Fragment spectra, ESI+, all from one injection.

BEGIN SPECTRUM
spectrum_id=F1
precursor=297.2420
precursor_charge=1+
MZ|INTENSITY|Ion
55.0548|24|C4H7+
57.0704|45|C4H9+
67.0547|48|C5H7+
69.0702|35|C5H9+
81.0701|70|C6H9+
83.0857|39|C6H11+
85.1014|29|C6H13+
93.0700|29|C7H9+
95.0857|100|C7H11+
107.0861|30|C8H11+ (C10H22O3 lost)
109.1014|69|C8H13+ (C10H20O3 lost)
113.0961|35|C7H13O+ (C11H20O2 lost)
121.1014|60|C9H13+ (C9H20O3 lost)
123.1167|35|C9H15+ (C9H18O3 lost)
133.1014|28|C10H13+ (C8H20O3 lost)
135.1171|46|C10H15+ (C8H18O3 lost)
137.0965|22|C9H13O+ (C9H20O2 lost)
182.1178|50|
257.1927|36|
261.2214|24|C18H29O+ (2 H2O lost)
279.2317|94|C18H31O2+ (H2O lost)
283.0308|54|
END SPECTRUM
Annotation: Composition C18H33O3+; not identified further. Elutes at 246 s.

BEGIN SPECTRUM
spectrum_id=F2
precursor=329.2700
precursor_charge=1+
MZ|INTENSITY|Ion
55.0185|31|C3H3O+
57.0340|34|C3H5O+
57.0704|37|C4H9+
67.0547|30|C5H7+
69.0703|33|C5H9+
74.0969|39|
81.0701|81|C6H9+
83.0857|31|C6H11+
85.0651|30|C5H9O+
93.0700|37|C7H9+
95.0857|60|C7H11+
97.0652|40|C6H9O+
107.0858|41|C8H11+
109.1015|51|C8H13+
111.0807|66|C7H11O+
113.0961|30|C7H13O+
121.1016|35|C9H13+
123.1168|27|C9H15+
135.1169|44|C10H15+ (C9H22O4 lost)
237.2217|77|C16H29O+ (C3H8O3 lost)
277.2155|45|C18H29O2+ (CH8O2 lost)
295.2271|100|C18H31O3+ (CH6O lost)
END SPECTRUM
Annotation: C19H37O4+; most likely C19H36O4 as [M+H]+. No structure assigned. Elutes at 246 s.

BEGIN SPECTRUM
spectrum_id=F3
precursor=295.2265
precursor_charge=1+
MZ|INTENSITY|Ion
57.0704|43|C4H9+
67.0546|25|C5H7+
69.0702|26|C5H9+
71.0859|40|C5H11+
81.0701|39|C6H9+
85.0650|22|C5H9O+
89.0598|45|
93.0700|27|C7H9+
95.0856|53|C7H11+
99.0805|21|C6H11O+ (C12H20O2 lost)
107.0857|22|C8H11+ (C10H20O3 lost)
109.1014|27|C8H13+ (C10H18O3 lost)
119.0854|18|C9H11+ (C9H20O3 lost)
121.1014|36|C9H13+ (C9H18O3 lost)
123.1171|28|C9H15+ (C9H16O3 lost)
135.1169|33|C10H15+ (C8H16O3 lost)
137.0600|34|C8H9O2+ (C10H22O lost)
137.0964|22|C9H13O+ (C9H18O2 lost)
151.0973|19|
199.0967|18|
277.2149|80|C18H29O2+ (H2O lost)
295.2263|100|C18H31O3+ (precursor)
END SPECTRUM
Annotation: Composition C18H31O3+; not identified further. Elutes at 246 s.

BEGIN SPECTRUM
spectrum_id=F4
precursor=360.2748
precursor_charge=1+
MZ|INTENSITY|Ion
67.0548|6|C5H7+
69.0704|14|C5H9+
71.0860|7|C5H11+
81.0701|15|C6H9+
88.0758|5|
93.0700|6|C7H9+
95.0856|14|C7H11+
99.0806|16|C6H11O+
101.0598|6|C5H9O2+
105.0703|6|C8H9+
107.0856|7|C8H11+
109.1013|7|C8H13+
119.0861|5|C9H11+
121.1015|16|C9H13+
125.0971|5|C8H13O+
139.1120|6|C9H15O+
247.2065|6|C17H27O+ (C2H11NO4 lost)
265.2172|5|C17H29O2+ (C2H9NO3 lost)
275.2007|19|C18H27O2+ (CH11NO3 lost)
293.2109|100|C18H29O3+ (CH9NO2 lost)
294.2142|7|
325.2373|46|C19H33O4+ (H2O + NH3 lost)
END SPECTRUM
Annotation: C19H38NO5+; most likely C19H34O5 as [M+NH4]+. No structure assigned. Elutes at 249 s.

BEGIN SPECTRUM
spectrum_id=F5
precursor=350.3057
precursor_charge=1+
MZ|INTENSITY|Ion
57.0704|38|C4H9+
67.0548|44|C5H7+
69.0703|40|C5H9+
71.0859|35|C5H11+
79.0546|26|C6H7+
80.9481|25|
81.0702|80|C6H9+
85.0649|26|C5H9O+
93.0701|52|C7H9+
95.0857|91|C7H11+
99.0806|29|C6H11O+
105.0699|30|C8H9+
107.0856|45|C8H11+
109.1015|54|C8H13+
119.0857|36|C9H11+
121.1012|64|C9H13+
135.1168|51|C10H15+
163.1483|29|C12H19+ (C10H21NO2 lost)
249.2210|26|C17H29O+ (C5H11NO lost)
315.2675|37|C22H35O+ (H2O + NH3 lost)
333.2791|100|C22H37O2+ (NH3 lost)
350.3057|28|C22H40NO2+ (precursor)
END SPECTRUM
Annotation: Composition C22H40NO2+; not identified further. Elutes at 250 s.

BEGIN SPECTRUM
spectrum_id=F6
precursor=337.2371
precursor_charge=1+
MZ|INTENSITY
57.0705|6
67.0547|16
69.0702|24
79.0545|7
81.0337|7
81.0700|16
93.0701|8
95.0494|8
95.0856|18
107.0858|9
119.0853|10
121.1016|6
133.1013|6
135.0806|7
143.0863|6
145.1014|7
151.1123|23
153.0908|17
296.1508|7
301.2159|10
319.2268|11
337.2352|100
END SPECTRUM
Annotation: Not annotated. Elutes at 251 s.

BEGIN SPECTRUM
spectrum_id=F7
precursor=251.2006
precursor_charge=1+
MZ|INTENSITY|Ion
55.0184|9|C3H3O+ (C13H24O lost)
57.0704|9|C4H9+ (C12H18O2 lost)
67.0546|44|C5H7+ (C11H20O2 lost)
69.0702|13|C5H9+ (C11H18O2 lost)
71.0860|22|C5H11+ (C11H16O2 lost)
79.0545|12|C6H7+ (C10H20O2 lost)
81.0701|81|C6H9+ (C10H18O2 lost)
83.0858|8|C6H11+ (C10H16O2 lost)
93.0700|18|C7H9+ (C9H18O2 lost)
95.0856|100|C7H11+ (C9H16O2 lost)
97.0649|18|C6H9O+ (C10H18O lost)
99.0805|16|C6H11O+ (C10H16O lost)
107.0855|13|C8H11+ (C8H16O2 lost)
109.1013|42|C8H13+ (C8H14O2 lost)
121.1013|18|C9H13+ (C7H14O2 lost)
123.1170|16|C9H15+ (C7H12O2 lost)
127.1120|9|C8H15O+ (C8H12O lost)
135.1169|22|C10H15+ (C6H12O2 lost)
141.0912|70|C8H13O2+ (C8H14 lost)
149.1331|8|C11H17+ (C5H10O2 lost)
233.1899|10|C16H25O+ (H2O lost)
251.1992|25|C16H27O2+ (precursor)
END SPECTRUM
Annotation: Composition C16H27O2+; not identified further. Elutes at 253 s.

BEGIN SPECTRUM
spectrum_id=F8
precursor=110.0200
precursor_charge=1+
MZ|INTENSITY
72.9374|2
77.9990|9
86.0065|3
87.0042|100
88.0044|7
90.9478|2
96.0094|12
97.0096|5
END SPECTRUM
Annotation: Unassigned. Elutes at 253 s.

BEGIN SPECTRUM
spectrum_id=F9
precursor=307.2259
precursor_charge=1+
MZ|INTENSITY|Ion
67.0546|6|C5H7+
69.0701|6|C5H9+
71.0860|9|C5H11+
81.0701|13|C6H9+
93.0700|7|C7H9+
95.0491|7|C6H7O+
95.0856|12|C7H11+
105.0336|15|C7H5O+
105.0697|7|C8H9+
107.0858|9|C8H11+
109.0649|22|C7H9O+ (C12H22O2 lost)
109.1014|9|C8H13+ (C11H18O3 lost)
137.0961|13|C9H13O+ (C10H18O2 lost)
165.1277|100|C11H17O+ (C8H14O2 lost)
173.1327|7|C13H17+ (C6H14O3 lost)
177.1274|7|C12H17O+ (C7H14O2 lost)
228.9498|45|
251.1642|7|C15H23O3+ (C4H8 lost)
261.2213|11|C18H29O+ (CH2O2 lost)
267.1750|9|
289.2160|40|C19H29O2+ (H2O lost)
307.2263|93|C19H31O3+ (precursor)
END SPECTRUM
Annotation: Composition C19H31O3+; not identified further. Elutes at 254 s.

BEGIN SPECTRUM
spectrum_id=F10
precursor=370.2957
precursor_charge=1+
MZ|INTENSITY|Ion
69.0703|4|
71.0859|11|C5H11+
81.0701|7|C6H9+
95.0856|7|C7H11+
99.0806|14|C6H11O+
101.0708|4|
107.0856|4|C8H11+
109.0650|5|C7H9O+
109.1011|4|
119.0859|4|
123.1172|4|
139.1118|4|
165.1277|31|C11H17O+
177.1274|5|C12H17O+ (C9H23NO3 lost)
181.1589|8|C12H21O+ (C9H19NO3 lost)
251.1639|5|
261.2215|12|C18H29O+ (C3H11NO3 lost)
279.2324|6|C18H31O2+ (C3H9NO2 lost)
289.2161|50|C19H29O2+ (C2H11NO2 lost)
290.2196|5|
307.2265|100|C19H31O3+ (C2H9NO lost)
308.2295|13|
END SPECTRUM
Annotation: C21H40NO4+; most likely C21H36O4 as [M+NH4]+. No structure assigned. Elutes at 254 s.

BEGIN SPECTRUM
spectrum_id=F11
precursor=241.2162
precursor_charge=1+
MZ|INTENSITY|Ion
57.0705|36|C4H9+ (C11H20O2 lost)
67.0547|15|C5H7+ (C10H22O2 lost)
69.0703|45|C5H9+ (C10H20O2 lost)
71.0496|18|C4H7O+ (C11H22O lost)
71.0860|15|C5H11+ (C10H18O2 lost)
81.0701|35|C6H9+ (C9H20O2 lost)
83.0858|47|C6H11+ (C9H18O2 lost)
85.0647|15|C5H9O+ (C10H20O lost)
93.0703|16|C7H9+ (C8H20O2 lost)
95.0857|66|C7H11+ (C8H18O2 lost)
97.1012|28|C7H13+ (C8H16O2 lost)
99.0805|36|C6H11O+ (C9H18O lost)
107.0857|28|C8H11+ (C7H18O2 lost)
109.1013|100|C8H13+ (C7H16O2 lost)
121.1013|38|C9H13+ (C6H16O2 lost)
123.1170|59|C9H15+ (C6H14O2 lost)
135.1168|28|
149.1326|40|
163.1481|20|C12H19+ (C3H10O2 lost)
165.1642|19|C12H21+ (C3H8O2 lost)
205.1953|37|C15H25+ (2 H2O lost)
241.2164|36|C15H29O2+ (precursor)
END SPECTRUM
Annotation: Composition C15H29O2+; not identified further. Elutes at 255 s.

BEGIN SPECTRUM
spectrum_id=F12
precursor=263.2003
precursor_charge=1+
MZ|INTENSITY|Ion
55.0547|14|C4H7+
57.0704|60|C4H9+
67.0546|31|C5H7+ (C12H20O2 lost)
69.0703|14|C5H9+ (C12H18O2 lost)
79.0545|37|C6H7+ (C11H20O2 lost)
81.0702|67|C6H9+ (C11H18O2 lost)
85.0649|47|C5H9O+ (C12H18O lost)
91.0543|16|C7H7+ (C10H20O2 lost)
93.0699|86|C7H9+ (C10H18O2 lost)
95.0855|57|C7H11+ (C10H16O2 lost)
105.0699|32|C8H9+ (C9H18O2 lost)
107.0855|53|C8H11+ (C9H16O2 lost)
109.1014|13|C8H13+ (C9H14O2 lost)
119.0854|15|C9H11+ (C8H16O2 lost)
121.1011|53|C9H13+ (C8H14O2 lost)
123.0805|15|C8H11O+ (C9H16O lost)
133.1014|36|C10H13+ (C7H14O2 lost)
135.1169|33|C10H15+ (C7H12O2 lost)
137.0956|14|C9H13O+ (C8H14O lost)
147.1169|27|C11H15+ (C6H12O2 lost)
149.1325|15|C11H17+ (C6H10O2 lost)
179.1428|100|C12H19O+ (C5H8O lost)
END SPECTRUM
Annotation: Composition C17H27O2+; not identified further. Elutes at 256 s.

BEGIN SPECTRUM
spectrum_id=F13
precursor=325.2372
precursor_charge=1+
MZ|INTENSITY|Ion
69.0703|7|
71.0859|23|
81.0701|14|C6H9+
95.0857|16|C7H11+
99.0805|20|C6H11O+
105.0698|7|C8H9+
107.0854|6|C8H11+
109.0649|11|C7H9O+
109.1011|8|C8H13+
121.1013|8|C9H13+
139.1117|7|C9H15O+ (C10H18O3 lost)
165.1277|50|C11H17O+ (C8H16O3 lost)
177.1276|7|C12H17O+ (C7H16O3 lost)
181.1586|16|C12H21O+ (C7H12O3 lost)
209.1170|10|
251.1645|7|C15H23O3+ (C4H10O lost)
261.2214|22|C18H29O+ (CH2O2 + H2O lost)
265.1800|6|
279.2314|7|C18H31O2+ (CH2O2 lost)
289.2160|50|C19H29O2+ (2 H2O lost)
307.2263|100|C19H31O3+ (H2O lost)
308.2299|11|
END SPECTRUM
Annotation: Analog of FA 18:2;O; mass difference +27.9949, +CO. Formula C19H32O4, [M+H]+. The link is tentative. Elutes at 256 s.

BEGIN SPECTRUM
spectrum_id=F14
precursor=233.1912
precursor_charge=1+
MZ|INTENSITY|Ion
57.0704|76|C4H9+ (C12H16O lost)
67.0546|5|C5H7+ (C11H18O lost)
71.0859|50|C5H11+ (C11H14O lost)
79.0214|33|
79.0546|5|C6H7+ (C10H18O lost)
81.0703|10|C6H9+ (C10H16O lost)
85.1013|28|C6H13+ (C10H12O lost)
93.0371|14|
93.0700|12|C7H9+ (C9H16O lost)
95.0855|14|C7H11+ (C9H14O lost)
107.0857|11|C8H11+ (C8H14O lost)
119.0853|5|C9H11+ (C7H14O lost)
121.1015|17|C9H13+ (C7H12O lost)
131.0858|9|C10H11+ (C6H14O lost)
133.1012|5|C10H13+ (C6H12O lost)
135.0828|6|
135.1167|5|C10H15+ (C6H10O lost)
145.1012|12|C11H13+ (C5H12O lost)
149.0984|16|
159.1172|4|C12H15+ (C4H10O lost)
215.1797|18|C16H23+ (H2O lost)
233.1909|100|C16H25O+ (precursor)
END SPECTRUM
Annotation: Composition C16H25O+; not identified further. Elutes at 256 s.

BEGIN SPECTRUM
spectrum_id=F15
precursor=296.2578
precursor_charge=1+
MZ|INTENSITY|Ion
57.0704|100|C4H9+
67.0546|43|C5H7+
69.0702|26|C5H9+
81.0701|55|C6H9+
83.0857|18|C6H11+
93.0700|19|C7H9+
95.0856|69|C7H11+
97.1014|13|C7H13+ (C11H21NO2 lost)
107.0856|21|C8H11+ (C10H23NO2 lost)
109.1013|92|C8H13+ (C10H21NO2 lost)
119.0855|18|C9H11+ (C9H23NO2 lost)
121.1013|30|C9H13+ (C9H21NO2 lost)
123.1168|33|C9H15+ (C9H19NO2 lost)
127.1118|89|C8H15O+ (C10H19NO lost)
135.1170|46|C10H15+ (C8H19NO2 lost)
137.0962|23|C9H13O+ (C9H21NO lost)
149.1328|28|C11H17+ (C7H17NO2 lost)
153.1272|16|C10H17O+ (C8H17NO lost)
169.1224|39|C10H17O2+ (C8H17N lost)
243.2117|12|C18H27+ (2 H2O + NH3 lost)
261.2213|28|C18H29O+ (H2O + NH3 lost)
279.2315|97|C18H31O2+ (NH3 lost)
END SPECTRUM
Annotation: Composition C18H34NO2+; not identified further. Elutes at 258 s.

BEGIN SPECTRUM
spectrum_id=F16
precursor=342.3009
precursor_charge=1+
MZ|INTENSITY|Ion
57.0705|23|C4H9+
67.0548|21|C5H7+
69.0701|30|C5H9+
71.0860|17|C5H11+
81.0701|36|C6H9+
83.0858|15|C6H11+
93.0700|18|C7H9+
95.0855|50|C7H11+
107.0859|18|C8H11+
109.1013|100|C8H13+
119.0860|18|C9H11+
121.1015|18|C9H13+
123.1171|27|C9H15+
127.1122|22|C8H15O+
149.1330|19|C11H17+ (C9H23NO3 lost)
151.1489|16|C11H19+ (C9H21NO3 lost)
233.2270|18|C17H29+ (C3H11NO3 lost)
251.0714|30|
279.2310|48|C18H31O2+ (C2H9NO lost)
297.2437|23|C18H33O3+ (C2H7N lost)
324.2902|25|C20H38NO2+ (H2O lost)
342.2977|24|C20H40NO3+ (precursor)
END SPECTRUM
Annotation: Tentative composition C20H40NO3+. Elutes at 259 s.

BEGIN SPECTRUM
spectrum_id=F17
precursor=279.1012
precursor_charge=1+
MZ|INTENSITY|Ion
67.0546|10|C5H7+
81.0701|13|C6H9+ (C12H6O3 lost)
95.0856|14|
109.1012|5|
123.1170|3|
145.0288|3|
167.0857|52|C13H11+ (C5H4O3 lost)
168.0894|3|
177.0700|5|C14H9+ (C4H6O3 lost)
178.0777|5|
179.0856|8|C14H11+ (C4H4O3 lost)
195.0806|50|C14H11O+ (C4H4O2 lost)
196.0843|3|
205.0622|4|
223.0757|100|C15H11O2+ (C3H4O lost)
224.0790|9|
233.0598|17|C16H9O2+ (C2H6O lost)
251.0704|57|C16H11O3+ (C2H4 lost)
252.0738|5|
END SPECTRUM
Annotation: C18H15O3+; most likely C18H14O3 as [M+H]+. No structure assigned. Elutes at 262 s.
Structure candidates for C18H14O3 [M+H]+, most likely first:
2-ethoxy-3-phenylnaphthalene-1,4-dione, CCOC1=C(c2ccccc2)C(=O)c2ccccc2C1=O, p=0.34
2-ethoxy-6-phenylnaphthalene-1,4-dione, CCOC1=CC(=O)c2cc(-c3ccccc3)ccc2C1=O, p=0.12
2-(4-ethoxyphenyl)naphthalene-1,4-dione, CCOc1ccc(C2=CC(=O)c3ccccc3C2=O)cc1, p=0.05
2-ethoxy-5-phenylnaphthalene-1,4-dione, CCOC1=CC(=O)c2c(cccc2-c2ccccc2)C1=O, p=0.03
none of these, p=0.46

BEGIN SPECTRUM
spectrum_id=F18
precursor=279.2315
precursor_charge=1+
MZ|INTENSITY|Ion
57.0704|12|C4H9+
67.0546|68|C5H7+
69.0701|12|C5H9+
81.0701|88|C6H9+ (C12H22O2 lost)
93.0700|13|C7H9+ (C11H22O2 lost)
95.0856|100|C7H11+ (C11H20O2 lost)
107.0854|14|C8H11+ (C10H20O2 lost)
109.1013|44|C8H13+ (C10H18O2 lost)
121.1013|12|C9H13+ (C9H18O2 lost)
123.1170|28|C9H15+ (C9H16O2 lost)
137.1327|18|C10H17+ (C8H14O2 lost)
149.0234|16|
167.0856|42|
173.1326|13|
177.0721|12|
179.0857|29|
195.0804|41|
205.0643|13|
223.0756|89|
233.0601|19|
251.0704|46|
279.2303|24|C18H31O2+ (precursor)
END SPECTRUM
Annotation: Composition C18H31O2+; not identified further. Elutes at 263 s.

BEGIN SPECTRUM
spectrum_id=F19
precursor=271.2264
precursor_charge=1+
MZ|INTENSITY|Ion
55.0548|28|C4H7+
57.0704|67|C4H9+
67.0546|25|C5H7+
69.0702|93|C5H9+
71.0495|35|C4H7O+
71.0859|26|C5H11+
77.0058|34|
81.0701|74|C6H9+ (C10H22O3 lost)
83.0857|77|C6H11+ (C10H20O3 lost)
85.0649|53|C5H9O+ (C11H22O2 lost)
95.0856|100|C7H11+ (C9H20O3 lost)
97.1013|75|C7H13+ (C9H18O3 lost)
109.1013|88|C8H13+ (C8H18O3 lost)
111.1169|55|C8H15+ (C8H16O3 lost)
121.1012|18|C9H13+ (C7H18O3 lost)
123.1168|66|C9H15+ (C7H16O3 lost)
125.1323|21|C9H17+ (C7H14O3 lost)
135.1170|29|C10H15+ (C6H16O3 lost)
137.1327|36|C10H17+ (C6H14O3 lost)
151.1483|23|C11H19+ (C5H12O3 lost)
217.1953|28|C16H25+ (3 H2O lost)
225.2215|20|C15H29O+ (CH2O2 lost)
END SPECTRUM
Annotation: Composition C16H31O3+; not identified further. Likely class: Fatty Acyls. Elutes at 264 s.

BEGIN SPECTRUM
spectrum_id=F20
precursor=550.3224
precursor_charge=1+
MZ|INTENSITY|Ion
55.0548|11|C4H7+
80.9478|3|
83.0493|100|C5H7O+
84.0527|3|
87.0026|2|
101.0598|34|C5H9O2+
115.0754|30|C6H11O2+
120.0509|2|
183.1015|23|C10H15O3+
201.1126|8|C10H17O4+
215.1278|3|
233.1391|3|
END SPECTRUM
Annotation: C26H48NO11+; most likely C26H44O11 as [M+NH4]+. No structure assigned. Elutes at 264 s.

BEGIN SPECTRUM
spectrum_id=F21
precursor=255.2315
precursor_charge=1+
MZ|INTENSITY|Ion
55.0547|19|C4H7+
57.0704|22|C4H9+ (C12H22O2 lost)
69.0702|82|C5H9+ (C11H22O2 lost)
81.0701|39|C6H9+ (C10H22O2 lost)
83.0857|33|C6H11+ (C10H20O2 lost)
95.0856|76|C7H11+ (C9H20O2 lost)
97.1012|33|C7H13+ (C9H18O2 lost)
107.0856|31|C8H11+ (C8H20O2 lost)
109.1013|100|C8H13+ (C8H18O2 lost)
111.1169|28|C8H15+ (C8H16O2 lost)
113.0961|25|C7H13O+ (C9H18O lost)
121.1013|37|C9H13+ (C7H18O2 lost)
123.1168|65|C9H15+ (C7H16O2 lost)
125.0961|26|C8H13O+ (C8H18O lost)
135.1169|42|C10H15+ (C6H16O2 lost)
137.1326|32|C10H17+ (C6H14O2 lost)
149.1326|36|
163.1482|26|
177.1639|34|C13H21+ (C3H10O2 lost)
195.1381|74|
219.2111|30|C16H27+ (2 H2O lost)
255.2317|21|C16H31O2+ (precursor)
END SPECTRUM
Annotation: Composition C16H31O2+; not identified further. Likely class: Fatty Acyls. Elutes at 264 s.

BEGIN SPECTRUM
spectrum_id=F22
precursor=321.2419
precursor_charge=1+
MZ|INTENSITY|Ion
69.0703|3|C5H9+
71.0495|3|C4H7O+
71.0858|2|C5H11+
81.0700|4|C6H9+
93.0699|2|C7H9+
95.0856|5|C7H11+
107.0854|3|C8H11+
109.0648|4|C7H9O+
109.1012|4|C8H13+
119.0859|3|C9H11+
121.1011|4|C9H13+
123.0805|16|C8H11O+ (C12H22O2 lost)
123.1168|3|C9H15+ (C11H18O3 lost)
137.0961|2|C9H13O+ (C11H20O2 lost)
147.1167|2|C11H15+ (C9H18O3 lost)
151.1119|56|C10H15O+ (C10H18O2 lost)
152.1152|2|
165.1271|3|C11H17O+ (C9H16O2 lost)
179.1431|34|C12H19O+ (C8H14O2 lost)
265.1801|11|C16H25O3+ (C4H8 lost)
303.2308|6|C20H31O2+ (H2O lost)
321.2423|100|C20H33O3+ (precursor)
END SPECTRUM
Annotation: Composition C20H33O3+; not identified further. Elutes at 265 s.

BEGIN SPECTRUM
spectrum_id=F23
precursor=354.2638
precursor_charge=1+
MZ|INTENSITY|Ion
57.0704|22|C4H9+
71.0859|26|C5H11+
109.1013|14|C8H13+
119.0855|10|C9H11+
136.1121|12|C9H14N+
137.0963|10|C9H13O+
154.1233|9|C9H16NO+
164.1069|11|C10H14NO+ (C10H22O3 lost)
165.0912|20|C10H13O2+ (C10H23NO2 lost)
178.1220|10|C11H16NO+ (C9H20O3 lost)
182.1177|99|C10H16NO2+ (C10H20O2 lost)
183.1021|21|C10H15O3+ (C10H21NO lost)
196.1329|9|C11H18NO2+ (C9H18O2 lost)
200.1283|100|C10H18NO3+ (C10H18O lost)
206.1180|8|
224.1284|37|C12H18NO3+ (C8H18O lost)
242.1388|45|C12H20NO4+ (C8H16 lost)
294.2427|14|C18H32NO2+ (C2H4O2 lost)
308.9016|9|
312.2529|83|C18H34NO3+ (C2H2O lost)
313.2577|10|
354.2651|43|C20H36NO4+ (precursor)
END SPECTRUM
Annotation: Composition C20H36NO4+; not identified further. Elutes at 265 s.

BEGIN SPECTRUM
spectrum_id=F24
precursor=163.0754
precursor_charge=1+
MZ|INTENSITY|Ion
95.0492|2|
100.0243|5|
105.0336|100|C7H5O+ (C3H6O lost)
106.0366|4|
113.9638|3|
121.0160|4|
139.0269|2|
163.0756|29|C10H11O2+ (precursor)
END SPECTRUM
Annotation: Composition C10H11O2+; not identified further. Elutes at 265 s.
Structure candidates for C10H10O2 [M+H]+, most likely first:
Benzoylacetone, CC(=O)CC(=O)c1ccccc1, p=0.38
Allyl benzoate, C=CCOC(=O)c1ccccc1, p=0.10
none of these, p=0.52

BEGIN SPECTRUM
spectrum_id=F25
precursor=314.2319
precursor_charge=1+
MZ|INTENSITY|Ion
57.0705|7|C4H9+
67.0547|5|C5H7+
69.0703|5|C5H9+
71.0859|5|C5H11+
80.9480|12|
81.0700|6|C6H9+
83.0859|3|
95.0855|7|C7H11+
100.0758|7|
109.1014|13|C8H13+
121.1014|3|
123.1168|5|C9H15+ (C8H17NO4 lost)
139.0754|7|C8H11O2+ (C9H21NO2 lost)
149.1324|3|
151.1483|8|C11H19+ (C6H13NO4 lost)
167.1440|5|C11H19O+ (C6H13NO3 lost)
193.1590|5|C13H21O+ (C4H11NO3 lost)
195.1381|100|C12H19O2+ (C5H13NO2 lost)
255.1591|55|C14H23O4+ (C3H9N lost)
269.1930|5|
279.2312|3|
297.2069|20|C17H29O4+ (NH3 lost)
END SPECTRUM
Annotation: Composition C17H32NO4+; not identified further. Elutes at 266 s.

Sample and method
Source given for the study: environmental samples
MS platform: Q Exactive
Preparation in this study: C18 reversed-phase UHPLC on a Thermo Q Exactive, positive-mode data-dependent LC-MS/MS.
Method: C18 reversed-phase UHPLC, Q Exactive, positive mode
Dataset: EMP 500 Metabolomics
